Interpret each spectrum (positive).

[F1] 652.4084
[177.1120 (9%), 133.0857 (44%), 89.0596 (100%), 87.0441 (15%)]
C28H58O15, [M+NH4]+: HO-PEG14-OH or an isomer (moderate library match). OCCOCCOCCOCCOCCOCCOCCOCCOCCOCCOCCOCCOCCOCCO. RT = 2.2 min.
Peaks:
87.0441 C4H7O2+
89.0596 C4H9O2+

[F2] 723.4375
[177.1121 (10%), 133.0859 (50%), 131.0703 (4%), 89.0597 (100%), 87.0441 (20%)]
[M+H]+ of C32H66O17: HO-PEG16-OH, OCCOCCOCCOCCOCCOCCOCCOCCOCCOCCOCCOCCOCCOCCOCCOCCO. Likely class: Organooxygen compounds. Estimated probability 0.95. RT = 2.3 min.
Peaks:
87.0441 C4H7O2+
89.0597 C4H9O2+
131.0703 C6H11O3+
Possible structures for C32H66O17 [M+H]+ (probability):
0.95 HO-PEG16-OH, OCCOCCOCCOCCOCCOCCOCCOCCOCCOCCOCCOCCOCCOCCOCCOCCO
0.05 none of these

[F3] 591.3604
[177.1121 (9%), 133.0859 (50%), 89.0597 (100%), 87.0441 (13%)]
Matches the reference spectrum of HO-PEG13-OH. Formula C26H54O14, ion [M+H]+, structure OCCOCCOCCOCCOCCOCCOCCOCCOCCOCCOCCOCCOCCO. RT = 2.3 min.
Peaks:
87.0441 C4H7O2+
89.0597 C4H9O2+

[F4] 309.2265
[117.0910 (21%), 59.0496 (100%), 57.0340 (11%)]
C15H33O6+; most likely C15H32O6 as [M+H]+. No structure assigned. Likely class: Organooxygen compounds. Estimated probability 1.00. RT = 2.5 min.
Peaks:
57.0340 C3H5O+
59.0496 C3H7O+
117.0910 C6H13O2+
Possible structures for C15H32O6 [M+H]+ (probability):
0.28 PPG (5), CC(O)COC(C)COC(C)COC(C)COC(C)CO
0.08 CC(O)COCC(C)OC(C)COCC(C)OC(C)CO
0.04 CC(O)COC(C)COCC(C)OCC(C)OCC(C)O
0.03 OCCCOCCCOCCCOCCCOCCCO
0.57 none of these

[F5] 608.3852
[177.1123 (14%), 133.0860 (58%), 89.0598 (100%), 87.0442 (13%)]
[M+NH4]+ of C26H54O14. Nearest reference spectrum HO-PEG13-OH, OCCOCCOCCOCCOCCOCCOCCOCCOCCOCCOCCOCCOCCO; the fit is partial, so an isomer is as likely. RT = 2.5 min.
Peaks:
87.0442 C4H7O2+
89.0598 C4H9O2+

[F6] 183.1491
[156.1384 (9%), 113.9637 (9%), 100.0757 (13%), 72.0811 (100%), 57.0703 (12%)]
C10H19N2O+; most likely C10H18N2O as [M+H]+. No structure assigned. Estimated probability 0.96. RT = 2.5 min.
Peaks:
57.0703 C4H9+
72.0811 C4H10N+
100.0757 C5H10NO+ loss of C5H9N
156.1384 C9H18NO+ loss of HCN

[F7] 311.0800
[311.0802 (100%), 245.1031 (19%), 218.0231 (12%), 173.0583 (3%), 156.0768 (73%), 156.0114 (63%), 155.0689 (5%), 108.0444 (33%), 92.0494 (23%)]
Sulfadimethoxine, C12H14N4O4S, [M+H]+, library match (level 2). SMILES c1(S(=O)(=O)Nc2cc(OC)nc(OC)n2)ccc(N)cc1 Ambiguous: Sulfadoxine (COc1ncnc(NS(=O)(=O)c2ccc(N)cc2)c1OC) fits too. Belongs to Benzenoids > Benzene and substituted derivatives. RT = 2.6 min.
Peaks:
92.0494 C6H6N+
108.0444 C6H6NO+
156.0114 C6H6NO2S+
156.0768 C6H10N3O2+
218.0231 C6H8N3O4S+ loss of C6H7N
245.1031 C12H13N4O2+ loss of H2O2S
311.0802 precursor

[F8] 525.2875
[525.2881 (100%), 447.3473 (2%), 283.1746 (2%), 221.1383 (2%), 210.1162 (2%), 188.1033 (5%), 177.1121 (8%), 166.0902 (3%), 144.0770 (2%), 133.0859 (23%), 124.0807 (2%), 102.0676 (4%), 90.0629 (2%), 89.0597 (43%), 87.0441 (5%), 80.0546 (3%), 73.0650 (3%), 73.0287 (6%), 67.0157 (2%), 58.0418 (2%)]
Level 3: C22H46O12 | [M+Na]+ | undecaethylene glycol or isomer | OCCOCCOCCOCCOCCOCCOCCOCCOCCOCCOCCO. (Organic oxygen compounds > Organooxygen compounds). RT = 2.7 min.
Peaks:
73.0650 C4H9O+
87.0441 C4H7O2+
89.0597 C4H9O2+
221.1383 C10H21O5+
525.2881 precursor

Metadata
Source given for the study: environmental samples
MS platform: Q Exactive
Preparation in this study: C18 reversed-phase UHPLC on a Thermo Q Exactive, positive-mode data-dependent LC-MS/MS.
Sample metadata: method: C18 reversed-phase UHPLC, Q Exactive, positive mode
Data set: EMP 500 Metabolomics
Accession: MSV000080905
